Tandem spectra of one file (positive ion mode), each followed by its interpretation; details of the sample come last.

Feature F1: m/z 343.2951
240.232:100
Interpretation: The ion is C19H39N2O3+. Class: Carboxylic acids and derivatives. Retention 5.3 min.
Fragment ions: 240.232: C15H30NO+

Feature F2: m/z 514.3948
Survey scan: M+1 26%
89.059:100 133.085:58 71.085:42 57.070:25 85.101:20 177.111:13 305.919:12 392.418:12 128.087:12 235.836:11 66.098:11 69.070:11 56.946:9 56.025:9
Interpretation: Ion C25H56NO9+, likely [M+NH4]+ of C25H52O9; structure open. Retention 5.3 min.
Structure candidates for C25H52O9 [M+NH4]+, most likely first: CCCCCCCCCOCCOCCOCCOCCOCCOCCOCCOCCO 0.46 | CC(C)CCCCCCOCCOCCOCCOCCOCCOCCOCCOCCO (in silico) 0.03 | not listed 0.51
Fragment ions: 57.070: C4H9+ | 69.070: C5H9+ | 71.085: C5H11+ | 85.101: C6H13+ | 89.059: C4H9O2+ | 133.085: C6H13O3+

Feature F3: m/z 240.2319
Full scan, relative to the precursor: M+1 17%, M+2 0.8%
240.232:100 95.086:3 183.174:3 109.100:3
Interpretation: The ion is C15H30NO+. Retention 5.4 min.
Fragment ions: 95.086: C7H11+ | 109.100: C8H13+ | 183.174: C12H23O+ (loss of C3H7N) | 240.232: precursor

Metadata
Source: Homo sapiens
MS platform: Thermo Q Exactive Orbitrap
Sample metadata: treatment: 13C3 serine tracer; genotype: wild type; time: 24 hours; strain: A549; material: lung cancer cells; method: reversed phase C18, positive mode
Dataset: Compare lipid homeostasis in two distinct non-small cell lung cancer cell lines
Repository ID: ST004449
